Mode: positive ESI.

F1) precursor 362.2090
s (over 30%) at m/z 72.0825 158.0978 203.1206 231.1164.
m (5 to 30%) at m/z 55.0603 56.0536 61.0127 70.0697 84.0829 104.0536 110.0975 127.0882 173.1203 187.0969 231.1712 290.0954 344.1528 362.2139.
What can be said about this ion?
Likely formula C16H31N3O4S ([M+H]+, ion C16H32N3O4S+). RT 11.0 min.
Fragment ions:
104.0536: C4H10NS+
110.0975: C7H12N+
158.0978: C11H12N+
187.0969: C9H15O4+
203.1206: C9H19N2OS+
231.1164: C10H19N2O2S+
231.1712: C11H23N2O3+
362.2139: C16H32N3O4S+ (precursor)

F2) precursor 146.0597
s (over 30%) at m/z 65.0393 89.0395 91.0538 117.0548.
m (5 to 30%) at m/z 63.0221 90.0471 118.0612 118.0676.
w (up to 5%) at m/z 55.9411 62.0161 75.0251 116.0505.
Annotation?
Composition C9H8NO+; not identified further. Class: Indoles and derivatives. RT 11.1 min.
Fragment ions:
63.0221: C5H3+ (C4H5NO lost)
65.0393: C5H5+ (C4H3NO lost)
89.0395: C7H5+ (C2H3NO lost)
90.0471: C7H6+•
91.0538: C7H7+ (C2HNO lost)

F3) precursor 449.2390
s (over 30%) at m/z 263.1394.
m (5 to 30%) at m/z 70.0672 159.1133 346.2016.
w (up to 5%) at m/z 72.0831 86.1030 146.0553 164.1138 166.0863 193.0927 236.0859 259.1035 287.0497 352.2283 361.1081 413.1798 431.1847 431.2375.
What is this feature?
Likely formula C22H32N4O6 ([M+H]+, ion C22H33N4O6+). Class: Carboxylic acids and derivatives. RT 11.2 min.
Fragment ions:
159.1133: C7H15N2O2+
263.1394: C14H19N2O3+
346.2016: C20H28NO4+
Possible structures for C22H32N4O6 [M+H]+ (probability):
CC(C)C(NC(=O)C(N)CO)C(=O)N1CCCC1C(=O)NC(Cc1ccccc1)C(=O)O (in silico) 0.21
something else 0.79

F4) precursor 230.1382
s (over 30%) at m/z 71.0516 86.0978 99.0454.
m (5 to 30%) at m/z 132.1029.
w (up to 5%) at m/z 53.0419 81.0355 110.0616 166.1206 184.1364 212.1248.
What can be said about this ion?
Composition C11H20NO4+; not identified further. Another ion of the same compound would help confirm this. RT 10.8 min.
Fragment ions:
99.0454: C5H7O2+
132.1029: C6H14NO2+ (C5H6O2 lost)

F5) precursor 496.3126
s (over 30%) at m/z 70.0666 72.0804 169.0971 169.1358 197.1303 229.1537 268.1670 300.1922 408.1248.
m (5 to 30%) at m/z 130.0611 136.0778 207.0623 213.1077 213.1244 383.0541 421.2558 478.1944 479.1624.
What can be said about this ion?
Likely formula C24H41N5O6 ([M+H]+, ion C24H42N5O6+). Class: Polypeptides. RT 10.4 min.
Fragment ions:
72.0804: C4H10N+
130.0611: C4H8N3O2+
169.0971: C8H13N2O2+
197.1303: C10H17N2O2+
207.0623: C6H11N2O6+
213.1077: C6H17N2O6+
213.1244: C10H17N2O3+
268.1670: C13H22N3O3+
300.1922: C14H26N3O4+
421.2558: C22H35N3O5+•

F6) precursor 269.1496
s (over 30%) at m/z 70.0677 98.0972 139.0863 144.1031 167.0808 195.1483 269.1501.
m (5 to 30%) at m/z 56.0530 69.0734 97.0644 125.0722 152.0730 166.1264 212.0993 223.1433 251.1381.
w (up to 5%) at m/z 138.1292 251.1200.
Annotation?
Composition C13H21N2O4+; not identified further. RT 10.4 min.
Fragment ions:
97.0644: C6H9O+
98.0972: C6H12N+
125.0722: C6H9N2O+
138.1292: C9H16N+
139.0863: C7H11N2O+
144.1031: C7H14NO2+
167.0808: C8H11N2O2+
195.1483: C11H19N2O+ (C2H2O3 lost)
223.1433: C12H19N2O2+ (CH2O2 lost)
251.1381: C13H19N2O3+ (H2O lost)
269.1501: C13H21N2O4+ (precursor)

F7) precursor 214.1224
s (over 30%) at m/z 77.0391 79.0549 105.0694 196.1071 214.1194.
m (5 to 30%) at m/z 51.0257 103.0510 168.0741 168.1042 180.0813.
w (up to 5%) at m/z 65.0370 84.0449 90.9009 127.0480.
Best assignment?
Composition C14H16NO+; not identified further. RT 10.3 min.
Fragment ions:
77.0391: C6H5+
79.0549: C6H7+
105.0694: C8H9+
180.0813: C13H10N+ (CH6O lost)

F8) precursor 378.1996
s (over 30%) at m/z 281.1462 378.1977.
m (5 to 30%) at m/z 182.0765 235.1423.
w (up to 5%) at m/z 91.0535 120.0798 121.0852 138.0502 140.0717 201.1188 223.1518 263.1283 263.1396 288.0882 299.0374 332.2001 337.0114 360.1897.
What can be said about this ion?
Likely formula C17H29N3O5 ([M+Na]+, ion C17H29N3NaO5+). Class: Carboxylic acids and derivatives. RT 10.8 min.
Fragment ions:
140.0717: C7H10NO2+
182.0765: C4H12N3O5+
235.1423: C11H20N2NaO2+
263.1283: C15H19O4+
281.1462: C12H22N2NaO4+ (C5H7NO lost)
378.1977: C17H29N3NaO5+ (precursor)

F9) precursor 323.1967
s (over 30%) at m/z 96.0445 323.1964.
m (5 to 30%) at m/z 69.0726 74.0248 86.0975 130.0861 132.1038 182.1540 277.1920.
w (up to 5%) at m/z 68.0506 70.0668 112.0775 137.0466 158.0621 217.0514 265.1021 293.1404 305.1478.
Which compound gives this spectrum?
Composition C17H27N2O4+; not identified further. RT 10.6 min.
Fragment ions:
68.0506: C4H6N+
74.0248: C2H4NO2+
86.0975: C5H12N+
96.0445: C5H6NO+
130.0861: C6H12NO2+
182.1540: C11H20NO+
277.1920: C16H25N2O2+ (CH2O2 lost)
323.1964: C17H27N2O4+ (precursor)

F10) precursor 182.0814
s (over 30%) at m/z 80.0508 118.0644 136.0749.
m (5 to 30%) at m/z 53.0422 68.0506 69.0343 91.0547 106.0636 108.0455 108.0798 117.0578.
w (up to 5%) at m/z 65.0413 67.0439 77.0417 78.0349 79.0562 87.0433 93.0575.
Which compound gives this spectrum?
Likely formula C9H11NO3 ([M+H]+, ion C9H12NO3+). RT 10.2 min.
Fragment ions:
68.0506: C4H6N+
69.0343: C4H5O+
80.0508: C5H6N+
91.0547: C7H7+ (C2H5NO3 lost)
108.0455: C6H6NO+ (C3H6O2 lost)
118.0644: C8H8N+ (CH2O2 + H2O lost)
136.0749: C8H10NO+ (CH2O2 lost)
Possible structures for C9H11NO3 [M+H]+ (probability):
4-(2-Formyl-1H-pyrrol-1-yl)butanoic acid, O=Cc1cccn1CCCC(=O)O 0.08
4-(3-formylpyrrol-1-yl)butanoic acid, O=Cc1ccn(CCCC(=O)O)c1 0.03
something else 0.89

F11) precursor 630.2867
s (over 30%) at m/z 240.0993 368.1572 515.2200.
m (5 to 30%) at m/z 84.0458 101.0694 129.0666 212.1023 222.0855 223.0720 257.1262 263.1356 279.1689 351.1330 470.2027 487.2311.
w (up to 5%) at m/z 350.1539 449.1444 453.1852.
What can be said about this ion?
Likely formula C29H39N7O9 ([M+H]+, ion C29H40N7O9+). RT 10.2 min.
Fragment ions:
129.0666: C5H9N2O2+
257.1262: C10H17N4O4+
263.1356: C9H19N4O5+
368.1572: C15H22N5O6+
449.1444: C18H21N6O8+
Possible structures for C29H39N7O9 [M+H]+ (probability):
NC(=O)CCC(NC(=O)C1CCC(=O)N1)C(=O)NC(CCC(N)=O)C(=O)NC(Cc1ccccc1)C(=O)N1CCCC1C(=O)O (in silico) 0.21
something else 0.79

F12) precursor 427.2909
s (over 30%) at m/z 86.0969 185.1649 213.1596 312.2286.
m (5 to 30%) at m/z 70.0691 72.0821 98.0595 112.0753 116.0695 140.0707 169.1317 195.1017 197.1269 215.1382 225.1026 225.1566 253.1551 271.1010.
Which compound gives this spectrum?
Likely formula C21H38N4O5 ([M+H]+, ion C21H39N4O5+). RT 11.0 min.
Fragment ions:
72.0821: C4H10N+
86.0969: C5H12N+
98.0595: C5H8NO+
112.0753: C6H10NO+
140.0707: C7H10NO2+
185.1649: C10H21N2O+
195.1017: C11H15O3+
213.1596: C11H21N2O2+
215.1382: C10H19N2O3+
225.1026: C14H13N2O+
225.1566: C7H21N4O4+
253.1551: C13H21N2O3+
312.2286: C16H30N3O3+

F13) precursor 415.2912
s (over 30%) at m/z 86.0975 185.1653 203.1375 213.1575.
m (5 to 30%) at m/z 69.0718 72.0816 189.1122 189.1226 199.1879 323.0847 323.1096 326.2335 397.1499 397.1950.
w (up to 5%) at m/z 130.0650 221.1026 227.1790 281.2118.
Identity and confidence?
Likely formula C20H38N4O5 ([M+H]+, ion C20H39N4O5+). Class: Polypeptides. RT 10.5 min.
Fragment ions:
72.0816: C4H10N+
86.0975: C5H12N+
130.0650: C9H8N+
185.1653: C10H21N2O+
189.1122: C9H17O4+
189.1226: C8H17N2O3+
221.1026: C10H13N4O2+
227.1790: C17H23+
281.2118: C17H29O3+
326.2335: C18H32NO4+ (C2H7N3O lost)

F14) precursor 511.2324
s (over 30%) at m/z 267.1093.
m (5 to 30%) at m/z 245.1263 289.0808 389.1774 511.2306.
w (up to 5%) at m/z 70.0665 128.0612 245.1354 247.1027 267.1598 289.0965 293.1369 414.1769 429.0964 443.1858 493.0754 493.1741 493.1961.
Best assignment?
Composition C28H32N4NaO4+; not identified further. Another ion of the same compound would help confirm this. RT 10.9 min.

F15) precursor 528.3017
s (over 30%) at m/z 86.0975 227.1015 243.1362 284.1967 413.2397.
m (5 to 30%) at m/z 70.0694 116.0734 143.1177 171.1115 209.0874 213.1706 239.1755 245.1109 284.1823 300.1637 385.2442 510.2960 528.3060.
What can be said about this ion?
Likely formula C24H41N5O8 ([M+H]+, ion C24H42N5O8+). RT 10.5 min.
Fragment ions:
86.0975: C5H12N+
143.1177: C7H15N2O+
209.0874: C5H13N4O5+
213.1706: C10H21N4O+
239.1755: C13H23N2O2+
243.1362: C11H19N2O4+
245.1109: C5H17N4O7+
284.1823: C10H26N3O6+
284.1967: C14H26N3O3+
385.2442: C18H33N4O5+
413.2397: C19H33N4O6+
510.2960: C24H40N5O7+ (H2O lost)
528.3060: C24H42N5O8+ (precursor)

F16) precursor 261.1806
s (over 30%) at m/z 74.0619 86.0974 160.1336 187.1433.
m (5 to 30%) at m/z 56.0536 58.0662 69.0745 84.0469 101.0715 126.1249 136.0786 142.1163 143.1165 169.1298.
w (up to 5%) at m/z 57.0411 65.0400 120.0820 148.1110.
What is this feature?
Likely formula C12H24N2O4 ([M+H]+, ion C12H25N2O4+). RT 10.8 min.
Fragment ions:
58.0662: C3H8N+
86.0974: C5H12N+
101.0715: C4H9N2O+
160.1336: C8H18NO2+
187.1433: C9H19N2O2+ (C3H6O2 lost)
Possible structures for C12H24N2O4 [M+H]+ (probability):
CCOC(=O)C(NC(=O)C(N)C(C)O)C(C)CC (in silico) 0.19
something else 0.81

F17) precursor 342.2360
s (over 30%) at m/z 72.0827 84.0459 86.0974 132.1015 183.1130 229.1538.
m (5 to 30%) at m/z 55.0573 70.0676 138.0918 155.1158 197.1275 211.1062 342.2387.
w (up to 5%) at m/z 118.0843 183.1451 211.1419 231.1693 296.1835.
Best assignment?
Likely formula C17H31N3O4 ([M+H]+, ion C17H32N3O4+). RT 11.1 min.
Fragment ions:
86.0974: C5H12N+
132.1015: C6H14NO2+
138.0918: C8H12NO+
183.1130: C9H15N2O2+
197.1275: C10H17N2O2+
229.1538: C11H21N2O3+
342.2387: C17H32N3O4+ (precursor)

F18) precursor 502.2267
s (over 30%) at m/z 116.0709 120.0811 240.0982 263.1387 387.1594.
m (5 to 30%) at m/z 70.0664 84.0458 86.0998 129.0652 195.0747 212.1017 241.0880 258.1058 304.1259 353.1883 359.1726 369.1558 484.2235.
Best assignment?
Likely formula C24H31N5O7 ([M+H]+, ion C24H32N5O7+). RT 11.0 min.
Fragment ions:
70.0664: C4H8N+
116.0709: C5H10NO2+
120.0811: C8H10N+
129.0652: C5H9N2O2+
240.0982: C10H14N3O4+
241.0880: C15H13O3+
258.1058: C5H16N5O7+
263.1387: C14H19N2O3+
304.1259: C10H18N5O6+
353.1883: C21H25N2O3+
359.1726: C18H23N4O4+
369.1558: C19H21N4O4+
387.1594: C23H21N3O3+•
484.2235: C24H30N5O6+ (H2O lost)
Possible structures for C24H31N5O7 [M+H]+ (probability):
NC(=O)CCC(NC(=O)C1CCC(=O)N1)C(=O)NC(Cc1ccccc1)C(=O)N1CCCC1C(=O)O (in silico) 0.17
something else 0.83

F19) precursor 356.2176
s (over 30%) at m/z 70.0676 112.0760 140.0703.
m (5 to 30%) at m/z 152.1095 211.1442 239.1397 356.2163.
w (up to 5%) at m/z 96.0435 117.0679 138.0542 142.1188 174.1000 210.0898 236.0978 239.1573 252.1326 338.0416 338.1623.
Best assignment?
Likely formula C17H29N3O5 ([M+H]+, ion C17H30N3O5+). RT 10.3 min.
Fragment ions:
112.0760: C6H10NO+
138.0542: C7H8NO2+
140.0703: C7H10NO2+
211.1442: C11H19N2O2+
239.1397: C12H19N2O3+
356.2163: C17H30N3O5+ (precursor)
Possible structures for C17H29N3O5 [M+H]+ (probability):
CC(=O)N1CCCC1C(=O)NC(C(=O)NC(C(=O)O)C(C)C)C(C)C (in silico) 0.15
something else 0.85

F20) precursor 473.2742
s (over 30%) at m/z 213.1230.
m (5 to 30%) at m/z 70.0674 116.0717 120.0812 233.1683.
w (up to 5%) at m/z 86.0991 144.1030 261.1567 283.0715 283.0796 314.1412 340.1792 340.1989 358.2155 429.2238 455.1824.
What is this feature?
Composition C25H37N4O5+; not identified further. RT 10.8 min.
Fragment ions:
116.0717: C5H10NO2+
120.0812: C8H10N+
213.1230: C10H17N2O3+

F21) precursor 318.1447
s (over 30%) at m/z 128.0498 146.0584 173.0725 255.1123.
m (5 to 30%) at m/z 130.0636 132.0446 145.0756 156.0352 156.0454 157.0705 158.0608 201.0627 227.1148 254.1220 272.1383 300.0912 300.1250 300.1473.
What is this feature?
Likely formula C16H19N3O4 ([M+H]+, ion C16H20N3O4+). RT 10.6 min.
Fragment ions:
128.0498: C9H6N+
132.0446: C8H6NO+
145.0756: C9H9N2+
156.0454: C10H6NO+
158.0608: C10H8NO+
173.0725: C10H9N2O+
227.1148: C11H17NO4+•
255.1123: C15H15N2O2+ (CH5NO2 lost)
272.1383: C15H18N3O2+ (CH2O2 lost)

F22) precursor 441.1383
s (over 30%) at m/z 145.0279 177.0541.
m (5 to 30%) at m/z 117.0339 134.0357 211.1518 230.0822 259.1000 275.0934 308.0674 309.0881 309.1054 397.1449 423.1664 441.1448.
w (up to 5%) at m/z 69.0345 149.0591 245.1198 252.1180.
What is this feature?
Composition C20H25O11+; not identified further. RT 11.2 min.
Fragment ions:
69.0345: C4H5O+
117.0339: C8H5O+
145.0279: C9H5O2+
149.0591: C9H9O2+
177.0541: C10H9O3+
275.0934: C15H15O5+
441.1448: C20H25O11+ (precursor)

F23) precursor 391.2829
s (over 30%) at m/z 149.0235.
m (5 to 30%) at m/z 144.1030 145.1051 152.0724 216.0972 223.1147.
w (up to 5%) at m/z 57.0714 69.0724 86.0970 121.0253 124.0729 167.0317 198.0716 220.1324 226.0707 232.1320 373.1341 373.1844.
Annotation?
Likely formula C24H38O4 ([M+H]+, ion C24H39O4+). RT 11.1 min.
Fragment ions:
149.0235: C8H5O3+

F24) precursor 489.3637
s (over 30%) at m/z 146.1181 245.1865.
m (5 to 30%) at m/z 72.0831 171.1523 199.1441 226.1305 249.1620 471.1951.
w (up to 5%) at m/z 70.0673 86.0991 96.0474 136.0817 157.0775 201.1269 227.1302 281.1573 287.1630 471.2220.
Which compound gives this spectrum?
Composition C24H49N4O6+; not identified further. Class: Carboxylic acids and derivatives. RT 10.4 min.
Fragment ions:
146.1181: C7H16NO2+
199.1441: C10H19N2O2+
201.1269: C14H17O+
226.1305: C8H20NO6+
245.1865: C12H25N2O3+
249.1620: C14H21N2O2+

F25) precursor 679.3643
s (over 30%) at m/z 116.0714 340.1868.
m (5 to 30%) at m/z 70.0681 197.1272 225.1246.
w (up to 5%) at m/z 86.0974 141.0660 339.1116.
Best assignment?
Composition C32H51N6O10+; not identified further. RT 10.6 min.
Fragment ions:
116.0714: C5H10NO2+
197.1272: C8H15N5O+•
225.1246: C11H17N2O3+
340.1868: C16H26N3O5+

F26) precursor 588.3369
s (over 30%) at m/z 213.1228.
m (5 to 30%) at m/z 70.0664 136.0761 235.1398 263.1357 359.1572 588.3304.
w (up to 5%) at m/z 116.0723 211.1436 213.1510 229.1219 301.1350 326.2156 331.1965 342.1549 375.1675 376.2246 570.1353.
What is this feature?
Likely formula C30H45N5O7 ([M+H]+, ion C30H46N5O7+). RT 10.2 min.
Fragment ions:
70.0664: C4H8N+
136.0761: C8H10NO+
211.1436: C11H19N2O2+
235.1398: C8H19N4O4+
263.1357: C9H19N4O5+
359.1572: C14H23N4O7+
Possible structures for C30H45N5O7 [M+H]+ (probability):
CCC(C)C(NC(=O)C(NC(=O)C(N)Cc1ccc(O)cc1)C(C)C)C(=O)N1CCCC1C(=O)N1CCCC1C(=O)O (in silico) 0.14
CC(C)CC(NC(=O)C(NC(=O)C(N)Cc1ccc(O)cc1)C(C)C)C(=O)N1CCCC1C(=O)N1CCCC1C(=O)O (in silico) 0.07
something else 0.79

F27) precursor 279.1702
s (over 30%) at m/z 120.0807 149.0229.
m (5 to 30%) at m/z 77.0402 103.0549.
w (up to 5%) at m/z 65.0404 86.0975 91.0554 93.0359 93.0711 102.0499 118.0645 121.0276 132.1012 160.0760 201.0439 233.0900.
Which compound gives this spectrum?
Likely formula C15H22N2O3 ([M+H]+, ion C15H23N2O3+). Class: Carboxylic acids and derivatives. RT 10.2 min.
Fragment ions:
91.0554: C7H7+
93.0711: C7H9+
103.0549: C8H7+
120.0807: C8H10N+
121.0276: C7H5O2+
149.0229: C8H5O3+
Possible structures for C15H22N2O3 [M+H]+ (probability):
H-Leu-Phe-OH, CC(C)CC(N)C(=O)NC(Cc1ccccc1)C(=O)O 0.05
H-Phe-Leu-OH, CC(C)CC(NC(=O)C(N)Cc1ccccc1)C(=O)O 0.05
something else 0.90

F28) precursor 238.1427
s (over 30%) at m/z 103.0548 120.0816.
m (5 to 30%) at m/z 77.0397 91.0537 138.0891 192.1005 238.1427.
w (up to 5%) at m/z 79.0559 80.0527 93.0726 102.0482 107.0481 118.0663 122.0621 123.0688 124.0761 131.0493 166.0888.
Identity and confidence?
Likely formula C13H19NO3 ([M+H]+, ion C13H20NO3+). RT 11.0 min.
Fragment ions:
77.0397: C6H5+
91.0537: C7H7+
103.0548: C8H7+
120.0816: C8H10N+
238.1427: C13H20NO3+ (precursor)

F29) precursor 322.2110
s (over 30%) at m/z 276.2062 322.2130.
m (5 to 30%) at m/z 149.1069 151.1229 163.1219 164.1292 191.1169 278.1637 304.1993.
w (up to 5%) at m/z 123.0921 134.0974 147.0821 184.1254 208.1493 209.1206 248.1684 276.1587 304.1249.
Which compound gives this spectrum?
Composition C17H28N3O3+; not identified further. RT 10.7 min.
Fragment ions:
123.0921: C7H11N2+
134.0974: C9H12N+
149.1069: C9H13N2+
151.1229: C9H15N2+
164.1292: C7H18NO3+
276.2062: C16H26N3O+ (CH2O2 lost)
322.2130: C17H28N3O3+ (precursor)

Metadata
Source given for the study: vinegar
MS platform: Agilent 5977B,  TripleTOF5600
Material: commercial vinegar
Title: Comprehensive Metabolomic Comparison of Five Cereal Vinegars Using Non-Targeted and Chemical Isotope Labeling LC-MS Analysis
